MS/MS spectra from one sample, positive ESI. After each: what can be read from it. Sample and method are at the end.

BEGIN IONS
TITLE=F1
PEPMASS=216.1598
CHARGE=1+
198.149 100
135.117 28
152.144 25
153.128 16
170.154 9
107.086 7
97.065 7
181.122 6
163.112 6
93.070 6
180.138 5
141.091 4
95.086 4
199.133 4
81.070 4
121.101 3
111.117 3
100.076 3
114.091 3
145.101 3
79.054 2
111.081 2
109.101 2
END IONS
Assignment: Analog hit: a known compound | CCCC(C)CC(CN)CC(=O)O | [M+H]+ | delta +27.9949 | +CO. (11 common, 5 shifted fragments) Ion C11H22NO3+, neutral C11H21NO3. The formula is firmer than the structure. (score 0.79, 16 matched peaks). Retention time: 5.8 min.
Annotated peaks: m/z 79.054 C6H7+; m/z 81.070 C6H9+; m/z 93.070 C7H9+; m/z 95.086 C7H11+; m/z 97.065 C6H9O+; m/z 100.076 C5H10NO+; m/z 107.086 C8H11+; m/z 109.101 C8H13+; m/z 111.081 C7H11O+; m/z 111.117 C8H15+; m/z 135.117 C10H15+ (loss of CH7NO3); m/z 152.144 C10H18N+ (loss of CH2O2 + H2O); m/z 153.128 C10H17O+ (loss of CH5NO2); m/z 163.112 C11H15O+ (loss of 2 H2O + NH3); m/z 170.154 C10H20NO+ (loss of CH2O2); m/z 180.138 C11H18NO+ (loss of 2 H2O); m/z 181.122 C11H17O2+ (loss of H2O + NH3); m/z 198.149 C11H20NO2+ (loss of H2O); m/z 199.133 C11H19O3+ (loss of NH3)

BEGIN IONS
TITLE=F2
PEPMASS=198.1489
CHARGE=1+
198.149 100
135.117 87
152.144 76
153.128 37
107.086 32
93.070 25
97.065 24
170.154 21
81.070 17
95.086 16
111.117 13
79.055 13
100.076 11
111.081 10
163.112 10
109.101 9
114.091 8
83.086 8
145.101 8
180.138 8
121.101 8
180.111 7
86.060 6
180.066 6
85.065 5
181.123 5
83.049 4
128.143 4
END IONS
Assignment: The ion is C11H20NO2+. Confidence 1.00. Retention time: 5.8 min.
Annotated peaks: m/z 79.055 C6H7+; m/z 81.070 C6H9+; m/z 83.049 C5H7O+; m/z 83.086 C6H11+; m/z 85.065 C5H9O+; m/z 86.060 C4H8NO+; m/z 93.070 C7H9+; m/z 95.086 C7H11+; m/z 97.065 C6H9O+; m/z 100.076 C5H10NO+ (loss of C6H10O); m/z 107.086 C8H11+ (loss of C3H9NO2); m/z 109.101 C8H13+ (loss of C3H7NO2); m/z 111.081 C7H11O+ (loss of C4H9NO); m/z 111.117 C8H15+ (loss of C3H5NO2); m/z 114.091 C6H12NO+ (loss of C5H8O); m/z 121.101 C9H13+ (loss of C2H7NO2); m/z 128.143 C8H18N+ (loss of C3H2O2); m/z 135.117 C10H15+ (loss of CH5NO2); m/z 145.101 C11H13+ (loss of 2 H2O + NH3); m/z 152.144 C10H18N+ (loss of CH2O2); m/z 153.128 C10H17O+ (loss of CH3NO); m/z 163.112 C11H15O+ (loss of H2O + NH3); m/z 170.154 C10H20NO+ (loss of CO); m/z 180.138 C11H18NO+ (loss of H2O); m/z 181.123 C11H17O2+ (loss of NH3); m/z 198.149 precursor

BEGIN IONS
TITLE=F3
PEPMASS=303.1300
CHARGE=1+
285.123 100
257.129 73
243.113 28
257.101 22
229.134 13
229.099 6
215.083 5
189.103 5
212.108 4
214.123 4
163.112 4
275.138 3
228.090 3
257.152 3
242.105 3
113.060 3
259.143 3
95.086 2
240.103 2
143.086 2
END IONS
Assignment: Unknown. Retention time: 5.9 min.

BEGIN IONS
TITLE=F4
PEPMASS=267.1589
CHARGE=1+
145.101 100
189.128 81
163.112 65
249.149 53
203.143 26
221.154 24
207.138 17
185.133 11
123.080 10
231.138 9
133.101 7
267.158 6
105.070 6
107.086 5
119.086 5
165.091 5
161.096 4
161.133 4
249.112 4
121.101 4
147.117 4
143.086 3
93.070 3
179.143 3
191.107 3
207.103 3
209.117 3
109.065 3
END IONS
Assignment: The ion is C15H23O4+. Confidence 1.00. Retention time: 5.9 min.
Annotated peaks: m/z 105.070 C8H9+; m/z 107.086 C8H11+; m/z 119.086 C9H11+; m/z 123.080 C8H11O+; m/z 133.101 C10H13+; m/z 145.101 C11H13+; m/z 161.096 C11H13O+; m/z 161.133 C12H17+; m/z 163.112 C11H15O+; m/z 165.091 C10H13O2+; m/z 185.133 C14H17+ (loss of CH6O4); m/z 189.128 C13H17O+ (loss of C2H6O3); m/z 203.143 C14H19O+ (loss of CH2O2 + H2O); m/z 207.138 C13H19O2+ (loss of C2H4O2); m/z 221.154 C14H21O2+ (loss of CH2O2); m/z 231.138 C15H19O2+ (loss of 2 H2O); m/z 249.149 C15H21O3+ (loss of H2O); m/z 267.158 precursor

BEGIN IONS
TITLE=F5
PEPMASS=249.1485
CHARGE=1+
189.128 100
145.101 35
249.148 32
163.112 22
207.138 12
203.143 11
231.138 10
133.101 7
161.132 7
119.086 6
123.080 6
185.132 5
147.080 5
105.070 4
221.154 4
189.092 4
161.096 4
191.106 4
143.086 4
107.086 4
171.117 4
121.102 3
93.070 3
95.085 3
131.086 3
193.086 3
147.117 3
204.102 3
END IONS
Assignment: The ion is C15H21O3+. Confidence 1.00. Retention time: 5.9 min.
Annotated peaks: m/z 105.070 C8H9+; m/z 119.086 C9H11+; m/z 123.080 C8H11O+; m/z 133.101 C10H13+; m/z 145.101 C11H13+; m/z 147.080 C10H11O+; m/z 161.096 C11H13O+ (loss of C4H8O2); m/z 161.132 C12H17+ (loss of C3H4O3); m/z 163.112 C11H15O+ (loss of C4H6O2); m/z 185.132 C14H17+ (loss of CH2O2 + H2O); m/z 189.128 C13H17O+ (loss of C2H4O2); m/z 191.106 C12H15O2+ (loss of C3H6O); m/z 203.143 C14H19O+ (loss of CH2O2); m/z 207.138 C13H19O2+ (loss of C2H2O); m/z 221.154 C14H21O2+ (loss of CO); m/z 231.138 C15H19O2+ (loss of H2O); m/z 249.148 precursor

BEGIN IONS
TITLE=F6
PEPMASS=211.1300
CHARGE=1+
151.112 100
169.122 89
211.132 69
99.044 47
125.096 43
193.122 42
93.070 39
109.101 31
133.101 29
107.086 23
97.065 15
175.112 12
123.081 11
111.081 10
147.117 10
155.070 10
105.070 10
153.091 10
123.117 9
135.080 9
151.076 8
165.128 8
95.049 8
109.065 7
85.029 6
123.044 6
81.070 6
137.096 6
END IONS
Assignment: The ion is C12H19O3+. Confidence 0.92. Retention time: 5.9 min.
Annotated peaks: m/z 81.070 C6H9+; m/z 85.029 C4H5O2+; m/z 93.070 C7H9+; m/z 95.049 C6H7O+; m/z 97.065 C6H9O+; m/z 99.044 C5H7O2+; m/z 105.070 C8H9+; m/z 107.086 C8H11+; m/z 109.065 C7H9O+; m/z 109.101 C8H13+; m/z 111.081 C7H11O+; m/z 123.044 C7H7O2+ (loss of C5H12O); m/z 123.081 C8H11O+ (loss of C4H8O2); m/z 123.117 C9H15+ (loss of C3H4O3); m/z 125.096 C8H13O+ (loss of C4H6O2); m/z 133.101 C10H13+ (loss of C2H6O3); m/z 135.080 C9H11O+ (loss of C3H8O2); m/z 137.096 C9H13O+ (loss of C3H6O2); m/z 147.117 C11H15+ (loss of CH2O2 + H2O); m/z 151.076 C9H11O2+ (loss of C3H8O); m/z 151.112 C10H15O+ (loss of C2H4O2); m/z 153.091 C9H13O2+ (loss of C3H6O); m/z 155.070 C8H11O3+ (loss of C4H8); m/z 165.128 C11H17O+ (loss of CH2O2); m/z 169.122 C10H17O2+ (loss of C2H2O); m/z 175.112 C12H15O+ (loss of 2 H2O); m/z 193.122 C12H17O2+ (loss of H2O); m/z 211.132 precursor

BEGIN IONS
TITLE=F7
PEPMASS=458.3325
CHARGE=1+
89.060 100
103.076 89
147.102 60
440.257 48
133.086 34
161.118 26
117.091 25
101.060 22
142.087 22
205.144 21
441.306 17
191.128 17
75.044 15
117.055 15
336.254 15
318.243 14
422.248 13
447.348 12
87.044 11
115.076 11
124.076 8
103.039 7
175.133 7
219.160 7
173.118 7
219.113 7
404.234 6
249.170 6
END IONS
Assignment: The ion is C21H48NO9+. Class: Organooxygen compounds. Confidence 0.98. Retention time: 6.0 min.
Annotated peaks: m/z 75.044 C3H7O2+; m/z 87.044 C4H7O2+; m/z 89.060 C4H9O2+; m/z 101.060 C5H9O2+; m/z 103.039 C4H7O3+; m/z 103.076 C5H11O2+; m/z 115.076 C6H11O2+; m/z 117.055 C5H9O3+; m/z 117.091 C6H13O2+; m/z 133.086 C6H13O3+; m/z 147.102 C7H15O3+; m/z 161.118 C8H17O3+; m/z 173.118 C9H17O3+; m/z 175.133 C9H19O3+; m/z 191.128 C9H19O4+; m/z 205.144 C10H21O4+; m/z 219.160 C11H23O4+; m/z 249.170 C12H25O5+; m/z 441.306 C21H45O9+ (loss of NH3)

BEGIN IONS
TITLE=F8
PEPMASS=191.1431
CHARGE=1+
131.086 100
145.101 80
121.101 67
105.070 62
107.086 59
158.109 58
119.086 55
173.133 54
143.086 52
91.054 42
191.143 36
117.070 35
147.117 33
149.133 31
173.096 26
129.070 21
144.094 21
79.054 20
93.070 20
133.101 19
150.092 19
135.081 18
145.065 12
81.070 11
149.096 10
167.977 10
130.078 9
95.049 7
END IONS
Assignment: The ion is C13H19O+. Confidence 1.00. Retention time: 6.0 min.
Annotated peaks: m/z 79.054 C6H7+; m/z 81.070 C6H9+; m/z 91.054 C7H7+; m/z 93.070 C7H9+ (loss of C6H10O); m/z 95.049 C6H7O+ (loss of C7H12); m/z 105.070 C8H9+ (loss of C5H10O); m/z 107.086 C8H11+ (loss of C5H8O); m/z 117.070 C9H9+ (loss of C4H10O); m/z 119.086 C9H11+ (loss of C4H8O); m/z 121.101 C9H13+ (loss of C4H6O); m/z 129.070 C10H9+ (loss of C3H10O); m/z 131.086 C10H11+ (loss of C3H8O); m/z 133.101 C10H13+ (loss of C3H6O); m/z 135.081 C9H11O+ (loss of C4H8); m/z 143.086 C11H11+ (loss of C2H8O); m/z 144.094 C11H12+•; m/z 145.101 C11H13+ (loss of C2H6O); m/z 147.117 C11H15+ (loss of C2H4O); m/z 149.096 C10H13O+ (loss of C3H6); m/z 149.133 C11H17+ (loss of C2H2O); m/z 158.109 C12H14+•; m/z 173.133 C13H17+ (loss of H2O); m/z 191.143 precursor

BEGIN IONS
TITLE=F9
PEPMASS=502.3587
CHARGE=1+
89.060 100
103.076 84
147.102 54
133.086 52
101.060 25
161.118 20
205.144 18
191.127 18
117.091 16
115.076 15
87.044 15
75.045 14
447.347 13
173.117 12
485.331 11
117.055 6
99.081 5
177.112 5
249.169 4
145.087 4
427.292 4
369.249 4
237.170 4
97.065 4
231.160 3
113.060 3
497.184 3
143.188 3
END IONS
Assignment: C23H52NO10+; most likely C23H48O10 as [M+NH4]+. No structure assigned. Class: Organooxygen compounds. Confidence 0.98. Retention time: 6.0 min.
Annotated peaks: m/z 75.045 C3H7O2+; m/z 87.044 C4H7O2+; m/z 89.060 C4H9O2+; m/z 99.081 C6H11O+; m/z 101.060 C5H9O2+; m/z 103.076 C5H11O2+; m/z 115.076 C6H11O2+; m/z 117.055 C5H9O3+; m/z 117.091 C6H13O2+; m/z 133.086 C6H13O3+; m/z 147.102 C7H15O3+; m/z 161.118 C8H17O3+; m/z 173.117 C9H17O3+; m/z 177.112 C8H17O4+; m/z 205.144 C10H21O4+; m/z 485.331 C23H49O10+ (loss of NH3)

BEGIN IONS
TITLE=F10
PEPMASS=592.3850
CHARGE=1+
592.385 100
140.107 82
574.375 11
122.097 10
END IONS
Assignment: The ion is C33H54NO8+. Confidence 0.91. Retention time: 6.0 min.
Annotated peaks: m/z 122.097 C8H12N+; m/z 140.107 C8H14NO+; m/z 574.375 C33H52NO7+ (loss of H2O); m/z 592.385 precursor

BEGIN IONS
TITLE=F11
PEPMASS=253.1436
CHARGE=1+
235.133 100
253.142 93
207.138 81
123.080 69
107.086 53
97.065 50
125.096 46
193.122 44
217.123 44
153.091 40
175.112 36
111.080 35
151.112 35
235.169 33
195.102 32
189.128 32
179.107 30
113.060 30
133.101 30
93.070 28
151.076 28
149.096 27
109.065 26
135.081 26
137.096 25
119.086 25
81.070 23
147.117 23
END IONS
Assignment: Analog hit: artemisinin | CC1CCC2C(C)C(=O)OC3OC4(C)CCC1C32OO4 | [M+H-H2O]+ | delta -12.0000 | -C. 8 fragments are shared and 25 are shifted. That gives C14H21O4+. The link is tentative. Retention time: 6.0 min.
Annotated peaks: m/z 81.070 C6H9+; m/z 93.070 C7H9+; m/z 97.065 C6H9O+; m/z 107.086 C8H11+; m/z 109.065 C7H9O+; m/z 111.080 C7H11O+; m/z 113.060 C6H9O2+; m/z 119.086 C9H11+; m/z 123.080 C8H11O+; m/z 133.101 C10H13+; m/z 135.081 C9H11O+; m/z 137.096 C9H13O+; m/z 147.117 C11H15+; m/z 149.096 C10H13O+; m/z 151.076 C9H11O2+; m/z 151.112 C10H15O+; m/z 153.091 C9H13O2+; m/z 175.112 C12H15O+ (loss of C2H6O3); m/z 179.107 C11H15O2+ (loss of C3H6O2); m/z 189.128 C13H17O+ (loss of CH2O2 + H2O); m/z 193.122 C12H17O2+ (loss of C2H4O2); m/z 195.102 C11H15O3+ (loss of C3H6O); m/z 207.138 C13H19O2+ (loss of CH2O2); m/z 217.123 C14H17O2+ (loss of 2 H2O); m/z 235.133 C14H19O3+ (loss of H2O); m/z 253.142 precursor

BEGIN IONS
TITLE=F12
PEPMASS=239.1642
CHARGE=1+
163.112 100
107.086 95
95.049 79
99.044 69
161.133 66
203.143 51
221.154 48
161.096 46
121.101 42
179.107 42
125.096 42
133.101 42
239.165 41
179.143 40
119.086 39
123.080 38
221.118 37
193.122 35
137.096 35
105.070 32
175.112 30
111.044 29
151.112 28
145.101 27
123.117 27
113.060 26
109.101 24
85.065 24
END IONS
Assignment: C14H23O3+; most likely C14H22O3 as [M+H]+. No structure assigned. Confidence 0.82. Retention time: 6.1 min.
Annotated peaks: m/z 85.065 C5H9O+; m/z 95.049 C6H7O+; m/z 99.044 C5H7O2+; m/z 105.070 C8H9+; m/z 107.086 C8H11+; m/z 109.101 C8H13+; m/z 111.044 C6H7O2+; m/z 113.060 C6H9O2+; m/z 119.086 C9H11+; m/z 121.101 C9H13+; m/z 123.080 C8H11O+; m/z 123.117 C9H15+; m/z 125.096 C8H13O+; m/z 133.101 C10H13+; m/z 137.096 C9H13O+; m/z 145.101 C11H13+ (loss of C3H10O3); m/z 151.112 C10H15O+ (loss of C4H8O2); m/z 161.096 C11H13O+ (loss of C3H10O2); m/z 161.133 C12H17+ (loss of C2H6O3); m/z 163.112 C11H15O+ (loss of C3H8O2); m/z 175.112 C12H15O+ (loss of C2H8O2); m/z 179.107 C11H15O2+ (loss of C3H8O); m/z 179.143 C12H19O+ (loss of C2H4O2); m/z 193.122 C12H17O2+ (loss of C2H6O); m/z 203.143 C14H19O+ (loss of 2 H2O); m/z 221.154 C14H21O2+ (loss of H2O); m/z 239.165 precursor

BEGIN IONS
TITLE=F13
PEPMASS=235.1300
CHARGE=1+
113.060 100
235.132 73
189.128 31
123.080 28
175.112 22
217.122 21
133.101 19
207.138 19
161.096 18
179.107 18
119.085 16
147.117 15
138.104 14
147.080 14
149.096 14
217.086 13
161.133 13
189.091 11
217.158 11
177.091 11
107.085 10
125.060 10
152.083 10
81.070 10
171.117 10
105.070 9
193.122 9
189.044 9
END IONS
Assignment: The ion is C14H19O3+. Confidence 0.92. Retention time: 6.1 min.
Annotated peaks: m/z 81.070 C6H9+; m/z 105.070 C8H9+; m/z 107.085 C8H11+; m/z 113.060 C6H9O2+; m/z 119.085 C9H11+; m/z 123.080 C8H11O+; m/z 125.060 C7H9O2+; m/z 133.101 C10H13+; m/z 147.080 C10H11O+ (loss of C4H8O2); m/z 147.117 C11H15+ (loss of C3H4O3); m/z 149.096 C10H13O+ (loss of C4H6O2); m/z 152.083 C9H12O2+•; m/z 161.096 C11H13O+ (loss of C3H6O2); m/z 161.133 C12H17+ (loss of C2H2O3); m/z 171.117 C13H15+ (loss of CH2O2 + H2O); m/z 175.112 C12H15O+ (loss of C2H4O2); m/z 177.091 C11H13O2+ (loss of C3H6O); m/z 179.107 C11H15O2+ (loss of C3H4O); m/z 189.091 C12H13O2+ (loss of C2H6O); m/z 189.128 C13H17O+ (loss of CH2O2); m/z 193.122 C12H17O2+ (loss of C2H2O); m/z 207.138 C13H19O2+ (loss of CO); m/z 217.122 C14H17O2+ (loss of H2O); m/z 235.132 precursor

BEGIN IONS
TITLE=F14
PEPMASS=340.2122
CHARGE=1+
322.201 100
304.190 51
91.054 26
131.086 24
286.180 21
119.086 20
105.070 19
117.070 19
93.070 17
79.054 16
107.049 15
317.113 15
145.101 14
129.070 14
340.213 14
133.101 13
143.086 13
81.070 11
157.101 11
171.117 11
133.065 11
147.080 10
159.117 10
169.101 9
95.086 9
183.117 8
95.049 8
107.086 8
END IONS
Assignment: The ion is C18H30NO5+. Confidence 1.00. Retention time: 6.2 min.
Annotated peaks: m/z 79.054 C6H7+; m/z 81.070 C6H9+; m/z 91.054 C7H7+; m/z 93.070 C7H9+; m/z 95.049 C6H7O+; m/z 95.086 C7H11+; m/z 105.070 C8H9+; m/z 107.049 C7H7O+; m/z 107.086 C8H11+; m/z 117.070 C9H9+; m/z 119.086 C9H11+; m/z 129.070 C10H9+; m/z 131.086 C10H11+; m/z 133.065 C9H9O+; m/z 133.101 C10H13+; m/z 143.086 C11H11+; m/z 145.101 C11H13+; m/z 147.080 C10H11O+; m/z 157.101 C12H13+; m/z 159.117 C12H15+; m/z 169.101 C13H13+; m/z 171.117 C13H15+; m/z 183.117 C14H15+; m/z 286.180 C18H24NO2+ (loss of 3 H2O); m/z 304.190 C18H26NO3+ (loss of 2 H2O); m/z 322.201 C18H28NO4+ (loss of H2O); m/z 340.213 precursor

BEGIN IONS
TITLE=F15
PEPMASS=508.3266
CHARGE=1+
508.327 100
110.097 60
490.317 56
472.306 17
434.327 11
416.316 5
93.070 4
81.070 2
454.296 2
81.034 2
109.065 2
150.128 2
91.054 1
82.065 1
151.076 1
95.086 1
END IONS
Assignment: The ion is C28H46NO7+. Confidence 1.00. Retention time: 6.2 min.
Annotated peaks: m/z 93.070 C7H9+; m/z 110.097 C7H12N+; m/z 416.316 C26H42NO3+ (loss of C2H4O4); m/z 434.327 C26H44NO4+ (loss of C2H2O3); m/z 472.306 C28H42NO5+ (loss of 2 H2O); m/z 490.317 C28H44NO6+ (loss of H2O); m/z 508.327 precursor

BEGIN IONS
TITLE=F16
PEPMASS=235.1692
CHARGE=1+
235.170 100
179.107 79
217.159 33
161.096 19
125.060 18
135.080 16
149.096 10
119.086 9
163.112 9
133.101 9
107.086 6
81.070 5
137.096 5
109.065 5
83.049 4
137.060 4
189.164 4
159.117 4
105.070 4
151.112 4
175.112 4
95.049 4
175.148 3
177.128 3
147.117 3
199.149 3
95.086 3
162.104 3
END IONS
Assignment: C15H23O2+; most likely C15H22O2 as [M+H]+. No structure assigned. Confidence 0.76. Retention time: 6.3 min.
Annotated peaks: m/z 81.070 C6H9+; m/z 83.049 C5H7O+; m/z 95.049 C6H7O+; m/z 105.070 C8H9+; m/z 107.086 C8H11+; m/z 109.065 C7H9O+; m/z 119.086 C9H11+; m/z 125.060 C7H9O2+; m/z 133.101 C10H13+; m/z 135.080 C9H11O+; m/z 137.060 C8H9O2+ (loss of C7H14); m/z 137.096 C9H13O+ (loss of C6H10O); m/z 149.096 C10H13O+ (loss of C5H10O); m/z 151.112 C10H15O+ (loss of C5H8O); m/z 159.117 C12H15+ (loss of C3H8O2); m/z 161.096 C11H13O+ (loss of C4H10O); m/z 163.112 C11H15O+ (loss of C4H8O); m/z 175.112 C12H15O+ (loss of C3H8O); m/z 175.148 C13H19+ (loss of C2H4O2); m/z 177.128 C12H17O+ (loss of C3H6O); m/z 179.107 C11H15O2+ (loss of C4H8); m/z 189.164 C14H21+ (loss of CH2O2); m/z 217.159 C15H21O+ (loss of H2O); m/z 235.170 precursor

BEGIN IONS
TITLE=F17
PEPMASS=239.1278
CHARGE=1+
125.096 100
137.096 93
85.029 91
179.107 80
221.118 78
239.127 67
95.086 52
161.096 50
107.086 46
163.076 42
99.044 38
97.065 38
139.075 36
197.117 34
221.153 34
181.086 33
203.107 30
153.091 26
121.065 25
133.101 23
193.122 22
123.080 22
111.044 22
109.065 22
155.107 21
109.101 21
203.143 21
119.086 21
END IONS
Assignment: C13H19O4+; most likely C13H18O4 as [M+H]+. No structure assigned. Confidence 0.95. Retention time: 6.3 min.
Annotated peaks: m/z 85.029 C4H5O2+; m/z 95.086 C7H11+; m/z 97.065 C6H9O+; m/z 99.044 C5H7O2+; m/z 107.086 C8H11+; m/z 109.065 C7H9O+; m/z 109.101 C8H13+; m/z 111.044 C6H7O2+; m/z 119.086 C9H11+; m/z 121.065 C8H9O+; m/z 123.080 C8H11O+; m/z 125.096 C8H13O+; m/z 133.101 C10H13+; m/z 137.096 C9H13O+; m/z 139.075 C8H11O2+; m/z 153.091 C9H13O2+ (loss of C4H6O2); m/z 155.107 C9H15O2+ (loss of C4H4O2); m/z 161.096 C11H13O+ (loss of C2H6O3); m/z 163.076 C10H11O2+ (loss of C3H8O2); m/z 179.107 C11H15O2+ (loss of C2H4O2); m/z 181.086 C10H13O3+ (loss of C3H6O); m/z 193.122 C12H17O2+ (loss of CH2O2); m/z 197.117 C11H17O3+ (loss of C2H2O); m/z 203.107 C13H15O2+ (loss of 2 H2O); m/z 221.118 C13H17O3+ (loss of H2O); m/z 239.127 precursor

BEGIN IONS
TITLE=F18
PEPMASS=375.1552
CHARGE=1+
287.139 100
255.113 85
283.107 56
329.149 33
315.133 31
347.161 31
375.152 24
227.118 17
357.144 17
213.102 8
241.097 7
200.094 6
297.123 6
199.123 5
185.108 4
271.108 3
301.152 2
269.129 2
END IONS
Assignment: C19H23N2O6+; most likely C19H22N2O6 as [M+H]+. No structure assigned. Confidence 0.91. Retention time: 6.3 min.
Ranked candidates for C19H22N2O6 [M+H]+: 8% COC(=O)CCc1c(C=O)[nH]c(C=C2NC(=O)C(CCC(=O)O)=C2C)c1C (in silico); 4% Cc1c(C=O)[nH]c(Cc2[nH]c(C=O)c(C)c2CCC(=O)O)c1CCC(=O)O; 3% COC(=O)CCc1c(C=C2NC(=O)C(C)=C2CCC(=O)O)[nH]c(C=O)c1C (in silico); 3% COC(=O)CCC1=C(C)C(=O)NC1=Cc1[nH]c(C=O)c(C)c1CCC(=O)O (in silico); 82% something else
Annotated peaks: m/z 185.108 C12H13N2+; m/z 199.123 C13H15N2+; m/z 213.102 C13H13N2O+; m/z 227.118 C14H15N2O+; m/z 241.097 C14H13N2O2+; m/z 255.113 C15H15N2O2+; m/z 283.107 C16H15N2O3+ (loss of C3H8O3); m/z 287.139 C16H19N2O3+ (loss of C3H4O3); m/z 297.123 C17H17N2O3+ (loss of C2H6O3); m/z 315.133 C17H19N2O4+ (loss of C2H4O2); m/z 329.149 C18H21N2O4+ (loss of CH2O2); m/z 347.161 C18H23N2O5+ (loss of CO); m/z 357.144 C19H21N2O5+ (loss of H2O); m/z 375.152 precursor

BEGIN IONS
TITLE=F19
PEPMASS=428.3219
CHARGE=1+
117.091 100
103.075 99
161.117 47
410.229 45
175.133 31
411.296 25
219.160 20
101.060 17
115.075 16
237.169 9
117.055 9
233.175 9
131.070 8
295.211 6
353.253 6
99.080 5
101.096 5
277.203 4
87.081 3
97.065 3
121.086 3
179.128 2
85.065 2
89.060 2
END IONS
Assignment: C20H46NO8+; most likely C20H42O8 as [M+NH4]+. No structure assigned. Class: Glycerolipids. Confidence 0.97. Retention time: 6.3 min.
Annotated peaks: m/z 99.080 C6H11O+; m/z 101.060 C5H9O2+; m/z 101.096 C6H13O+; m/z 103.075 C5H11O2+; m/z 115.075 C6H11O2+; m/z 117.055 C5H9O3+; m/z 117.091 C6H13O2+; m/z 131.070 C6H11O3+; m/z 161.117 C8H17O3+; m/z 175.133 C9H19O3+; m/z 219.160 C11H23O4+; m/z 233.175 C12H25O4+; m/z 237.169 C11H25O5+; m/z 295.211 C14H31O6+; m/z 353.253 C17H37O7+ (loss of C3H9NO); m/z 411.296 C20H43O8+ (loss of NH3)

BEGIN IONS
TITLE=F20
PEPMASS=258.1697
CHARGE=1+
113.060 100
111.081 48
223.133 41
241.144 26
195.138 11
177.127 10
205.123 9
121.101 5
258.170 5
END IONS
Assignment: The ion is C13H24NO4+. Class: Lactones. Confidence 1.00. Retention time: 6.3 min.
Annotated peaks: m/z 111.081 C7H11O+; m/z 113.060 C6H9O2+; m/z 121.101 C9H13+; m/z 177.127 C12H17O+ (loss of CH7NO3); m/z 195.138 C12H19O2+ (loss of CH5NO2); m/z 205.123 C13H17O2+ (loss of 2 H2O + NH3); m/z 223.133 C13H19O3+ (loss of H2O + NH3); m/z 241.144 C13H21O4+ (loss of NH3); m/z 258.170 precursor

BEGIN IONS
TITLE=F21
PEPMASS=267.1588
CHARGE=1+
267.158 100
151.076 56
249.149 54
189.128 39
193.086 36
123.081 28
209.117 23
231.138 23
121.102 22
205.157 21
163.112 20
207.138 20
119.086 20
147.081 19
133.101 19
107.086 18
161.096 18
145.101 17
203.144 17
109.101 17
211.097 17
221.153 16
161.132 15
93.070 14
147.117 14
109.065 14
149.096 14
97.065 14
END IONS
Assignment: The ion is C15H23O4+. Confidence 1.00. Retention time: 6.4 min.
Annotated peaks: m/z 93.070 C7H9+; m/z 97.065 C6H9O+; m/z 107.086 C8H11+; m/z 109.065 C7H9O+; m/z 109.101 C8H13+; m/z 119.086 C9H11+; m/z 121.102 C9H13+; m/z 123.081 C8H11O+; m/z 133.101 C10H13+; m/z 145.101 C11H13+; m/z 147.081 C10H11O+; m/z 147.117 C11H15+; m/z 149.096 C10H13O+; m/z 151.076 C9H11O2+; m/z 161.096 C11H13O+; m/z 161.132 C12H17+; m/z 163.112 C11H15O+; m/z 189.128 C13H17O+ (loss of C2H6O3); m/z 193.086 C11H13O3+ (loss of C4H10O); m/z 203.144 C14H19O+ (loss of CH2O2 + H2O); m/z 207.138 C13H19O2+ (loss of C2H4O2); m/z 209.117 C12H17O3+ (loss of C3H6O); m/z 211.097 C11H15O4+ (loss of C4H8); m/z 221.153 C14H21O2+ (loss of CH2O2); m/z 231.138 C15H19O2+ (loss of 2 H2O); m/z 249.149 C15H21O3+ (loss of H2O); m/z 267.158 precursor

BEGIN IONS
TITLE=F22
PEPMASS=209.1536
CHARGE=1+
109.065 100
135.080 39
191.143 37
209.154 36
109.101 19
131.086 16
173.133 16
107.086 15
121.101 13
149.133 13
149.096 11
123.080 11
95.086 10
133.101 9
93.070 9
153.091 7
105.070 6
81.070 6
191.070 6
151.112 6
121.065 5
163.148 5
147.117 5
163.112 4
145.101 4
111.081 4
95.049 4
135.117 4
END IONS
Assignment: The ion is C13H21O2+. Confidence 1.00. Retention time: 6.4 min.
Annotated peaks: m/z 81.070 C6H9+; m/z 93.070 C7H9+; m/z 95.086 C7H11+; m/z 105.070 C8H9+; m/z 107.086 C8H11+; m/z 109.065 C7H9O+; m/z 109.101 C8H13+; m/z 111.081 C7H11O+ (loss of C6H10O); m/z 121.065 C8H9O+ (loss of C5H12O); m/z 121.101 C9H13+ (loss of C4H8O2); m/z 123.080 C8H11O+ (loss of C5H10O); m/z 131.086 C10H11+ (loss of C3H10O2); m/z 133.101 C10H13+ (loss of C3H8O2); m/z 135.080 C9H11O+ (loss of C4H10O); m/z 145.101 C11H13+ (loss of C2H8O2); m/z 147.117 C11H15+ (loss of C2H6O2); m/z 149.096 C10H13O+ (loss of C3H8O); m/z 149.133 C11H17+ (loss of C2H4O2); m/z 151.112 C10H15O+ (loss of C3H6O); m/z 153.091 C9H13O2+ (loss of C4H8); m/z 163.112 C11H15O+ (loss of C2H6O); m/z 163.148 C12H19+ (loss of CH2O2); m/z 173.133 C13H17+ (loss of 2 H2O); m/z 191.143 C13H19O+ (loss of H2O); m/z 209.154 precursor

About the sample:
Organism: Pseudo-nitzschia hasleana
Acquired on: Q-Exactive
Study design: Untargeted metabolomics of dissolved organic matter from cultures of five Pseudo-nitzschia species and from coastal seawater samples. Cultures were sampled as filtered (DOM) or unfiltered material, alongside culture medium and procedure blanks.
Extract: filtered (DOM)
Material: culture dissolved organic matter
Study: Pseudonitzschia Metabolomes
